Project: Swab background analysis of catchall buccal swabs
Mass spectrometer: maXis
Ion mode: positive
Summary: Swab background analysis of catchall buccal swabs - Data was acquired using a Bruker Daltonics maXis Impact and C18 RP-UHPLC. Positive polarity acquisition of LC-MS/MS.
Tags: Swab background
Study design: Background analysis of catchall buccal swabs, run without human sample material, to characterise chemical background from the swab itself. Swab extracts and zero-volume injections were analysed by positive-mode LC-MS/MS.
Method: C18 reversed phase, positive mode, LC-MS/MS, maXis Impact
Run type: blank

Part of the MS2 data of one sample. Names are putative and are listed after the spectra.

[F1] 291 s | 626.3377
• 155.0705=10000
• 156.0737=1069
• 173.0809=5591 <C8H13O4+>
• 217.1077=5703 <C10H17O5+>
• 261.1333=3147 <C12H21O6+>
• 389.1795=3022 <C18H29O9+>
• 433.2059=2605 <C20H33O10+>
• 477.2324=2537 <C22H37O11+>
• 521.2589=1342 <C24H41O12+>
• 609.3103=4810 <C28H49O14+ (NH3 lost)>
• 610.3114=1975
• 623.0300=3604
• 624.0331=1082
• 626.3383=979 <C28H52NO14+ precursor>
[F2] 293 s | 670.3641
• 155.0712=10000
• 156.0741=1235
• 173.0812=5889 <C8H13O4+>
• 199.0973=975 <C10H15O4+>
• 217.1075=5815 <C10H17O5+>
• 261.1336=3223 <C12H21O6+>
• 305.1593=1072 <C14H25O7+>
• 389.1802=3611 <C18H29O9+>
• 433.2067=3027 <C20H33O10+>
• 477.2321=2383 <C22H37O11+>
• 521.2577=1466 <C24H41O12+>
• 653.3370=4077 <C30H53O15+ (NH3 lost)>
• 654.3392=1390
• 670.3629=1486 <C30H56NO15+ precursor>
[F3] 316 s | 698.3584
• 111.0445=2969 <C6H7O2+>
• 143.0705=3853 <C7H11O3+>
• 155.0712=8467
• 173.0815=3247 <C8H13O4+>
• 187.0970=7349 <C9H15O4+>
• 217.1074=7139 <C10H17O5+>
• 249.1337=1924 <C11H21O6+>
• 261.1339=2428 <C12H21O6+>
• 360.1439=4075 <C19H22NO6+>
• 389.1811=1169 <C18H29O9+>
• 403.1955=2384 <C19H31O9+>
• 433.2061=10000 <C20H33O10+>
• 434.2097=2383
• 649.3029=1472 <C30H49O15+ (CH7NO lost)>
[F4] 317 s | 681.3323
• 111.0444=2717 <C6H7O2+>
• 115.0753=824 <C6H11O2+>
• 143.0709=1925 <C7H11O3+>
• 155.0712=10000
• 156.0747=778
• 173.0815=3020 <C8H13O4+>
• 187.0971=6128 <C9H15O4+>
• 188.1005=618
• 217.1078=4468 <C10H17O5+>
• 261.1337=1682 <C12H21O6+>
• 389.1800=1257 <C18H29O9+>
• 403.1962=1306 <C19H31O9+>
• 433.2068=4897 <C20H33O10+>
• 434.2081=1060
[F5] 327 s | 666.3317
• 111.0444=548 <C6H7O2+>
• 155.0713=8169
• 156.0745=555
• 173.0814=2335 <C8H13O4+>
• 217.1080=4783 <C10H17O5+>
• 218.1111=504
• 261.1327=547 <C12H21O6+>
• 344.1313=5923
• 389.1804=1025 <C18H29O9+>
• 433.2068=1002 <C20H33O10+>
• 605.2792=1359 <C28H45O14+ (C2H7NO lost)>
• 649.3067=10000 <C30H49O15+ (NH3 lost)>
• 650.3093=3464
• 651.3114=789
[F6] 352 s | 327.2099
• 95.0868=450 <C7H11+>
• 106.0664=1141 <C7H8N+>
• 108.0586=1476
• 119.0870=379
• 121.0678=471
• 123.0821=10000 <C8H11O+>
• 124.0858=1068
• 134.0493=382
• 149.0726=3296 <C8H9N2O+>
• 150.0764=408
• 271.1454=546 <C16H19N2O2+ (C4H8 lost)>
[F7] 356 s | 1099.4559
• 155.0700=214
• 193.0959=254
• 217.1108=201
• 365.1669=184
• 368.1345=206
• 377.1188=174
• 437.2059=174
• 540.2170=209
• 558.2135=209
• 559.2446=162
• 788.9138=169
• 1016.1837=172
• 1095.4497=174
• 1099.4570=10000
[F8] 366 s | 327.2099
• 95.0865=485 <C7H11+>
• 106.0662=439 <C7H8N+>
• 108.0581=883
• 123.0821=10000 <C8H11O+>
• 124.0847=1012
• 149.0726=2705 <C8H9N2O+>
• 271.1462=349
[F9] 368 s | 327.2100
• 95.0867=531 <C7H11+>
• 105.0711=306
• 106.0665=487 <C7H8N+>
• 107.0500=359
• 108.0576=1004
• 121.0749=429 <C7H9N2+>
• 123.0822=10000 <C8H11O+>
• 124.0851=851
• 149.0727=2452 <C8H9N2O+>
• 271.1462=322
[F10] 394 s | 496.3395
• 104.1067=3887 <C5H14NO+>
• 123.1179=870 <C9H15+>
• 125.0014=1047 <C2H6O4P+>
• 155.0707=1274
• 184.0742=10000
• 185.0742=1130
• 186.0760=787
• 254.1040=943
• 268.1143=787
• 273.0675=1130
• 313.2758=705 <C19H37O3+>
• 332.1061=818
• 478.3248=984 <C24H49NO6P+ (H2O lost)>
• 496.3358=1492 <C24H51NO7P+ precursor>
[F11] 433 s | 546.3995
• 93.0705=2292 <C7H9+>
• 121.0653=5806 <C8H9O+>
• 133.0863=5010
• 147.0804=5327 <C10H11O+>
• 163.1132=2231 <C11H15O+>
• 165.0919=5571 <C10H13O2+>
• 209.1177=4512 <C12H17O3+>
• 221.1391=1987
• 247.2064=8462 <C17H27O+>
• 248.2092=4524
• 291.2320=10000 <C19H31O2+>
• 403.2316=2793 <C20H35O8+>
• 529.3715=2891 <C29H53O8+ (NH3 lost)>
• 544.7537=2000
[F12] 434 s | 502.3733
• 121.0655=6885 <C8H9O+>
• 133.0873=4980
• 147.0813=3416 <C10H11O+>
• 148.0863=2125
• 165.0916=5034 <C10H13O2+>
• 177.1155=2974
• 209.1176=4980 <C12H17O3+>
• 247.2042=10000 <C17H27O+>
• 248.2098=1864
• 291.2316=8281
• 292.2368=4653
• 359.2056=4563 <C18H31O7+>
• 360.2084=1838
• 485.3394=2347
[F13] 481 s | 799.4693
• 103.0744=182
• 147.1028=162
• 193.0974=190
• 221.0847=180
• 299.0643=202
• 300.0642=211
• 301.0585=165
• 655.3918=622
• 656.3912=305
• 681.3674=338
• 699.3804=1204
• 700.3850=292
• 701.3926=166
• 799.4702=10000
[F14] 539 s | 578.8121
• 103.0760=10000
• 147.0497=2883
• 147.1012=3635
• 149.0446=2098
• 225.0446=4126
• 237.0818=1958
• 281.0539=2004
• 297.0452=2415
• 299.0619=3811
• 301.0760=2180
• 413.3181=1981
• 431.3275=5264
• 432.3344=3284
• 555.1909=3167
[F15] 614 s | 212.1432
• 91.0530=1088 <C7H7+>
• 92.0490=814 <C6H6N+>
• 93.0591=1404
• 107.0903=743
• 119.0746=773
• 120.0800=10000 <C8H10N+ (C7H8 lost)>
• 135.0611=773
• 135.1036=1129
• 168.0793=2146 <C12H10N+ (C3H8 lost)>
• 169.0904=2401
• 170.0958=1913 <C12H12N+ (C3H6 lost)>
• 171.1008=1486
• 172.0814=814
• 212.1445=2573 <C15H18N+ precursor>
[F16] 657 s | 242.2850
• 93.0687=986
• 100.1115=2893 <C6H14N+>
• 101.1149=1257
• 128.1411=1324
• 130.1615=1054
• 142.1592=8379 <C9H20N+>
• 158.0822=1203
• 172.0962=1743
• 184.2073=3188 <C12H26N+ (C4H10 lost)>
• 185.2254=1203 <C13H29+ (C3H7N lost)>
• 186.1520=1135
• 186.2235=4460 <C12H28N+ (C4H8 lost)>
• 201.1029=1122
• 242.2843=10000 <C16H36N+ precursor>
[F17] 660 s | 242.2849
• 100.1122=2617 <C6H14N+>
• 128.1432=304
• 130.1585=704 <C8H20N+>
• 142.1598=10000 <C9H20N+>
• 143.1618=1290
• 184.2063=2262 <C12H26N+ (C4H10 lost)>
• 185.2101=459
• 186.2216=4041 <C12H28N+ (C4H8 lost)>
• 187.2254=747
• 242.2850=8960 <C16H36N+ precursor>

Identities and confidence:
F1 (626.3377): Likely formula C28H48O14 ([M+NH4]+, ion C28H52NO14+). Likely class: Carboxylic acids and derivatives.
F2 (670.3641): Likely formula C30H52O15 ([M+NH4]+, ion C30H56NO15+).
F3 (698.3584): Ion formula C31H56NO16+; adduct and structure open.
F4 (681.3323): Likely formula C31H52O16 ([M+H]+, ion C31H53O16+).
F5 (666.3317): Ion formula C30H52NO15+; adduct and structure open.
F6 (327.2099): Likely formula C20H26N2O2 ([M+H]+, ion C20H27N2O2+).
F7 (1099.4559): Unknown.
F8 (327.2099): Likely formula C20H26N2O2 ([M+H]+, ion C20H27N2O2+). Likely class: Benzene and substituted derivatives.
F9 (327.2100): Likely formula C20H26N2O2 ([M+H]+, ion C20H27N2O2+).
F10 (496.3395): Fragments are those of a lysophosphatidylcholine. Mass fits LPC 16:0, C24H50NO7P, as [M+H]+. Branching and the place of the chain on the backbone are not determined.
F11 (546.3995): Likely formula C29H52O8 ([M+NH4]+, ion C29H56NO8+).
Candidates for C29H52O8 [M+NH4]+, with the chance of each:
- CCCCCCCCCc1ccc(OCCOCCOCCOCCOCCOCCOCCO)cc1 0.20
- CCCCCCC(C)(C)c1ccc(OCCOCCOCCOCCOCCOCCOCCO)cc1 0.17
- none of these 0.63
F12 (502.3733): Ion formula C27H52NO7+; adduct and structure open.
F13 (799.4693): No confident match or formula.
F14 (578.8121): No annotation.
F15 (212.1432): Likely formula C15H17N ([M+H]+, ion C15H18N+).
Candidates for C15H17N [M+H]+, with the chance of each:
- N-phenyl-4-propan-2-ylaniline, CC(C)c1ccc(Nc2ccccc2)cc1 0.29
- none of these 0.71
F16 (242.2850): Ion formula C16H36N+; adduct and structure open.
F17 (242.2849): Tetrabutylammonium, CCCC[N+](CCCC)(CCCC)CCCC or a close isomer (C16H36N, [M]+). Likely class: Organonitrogen compounds.
Candidates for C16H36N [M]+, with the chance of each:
- Tetrabutylammonium, CCCC[N+](CCCC)(CCCC)CCCC 0.48
- none of these 0.52
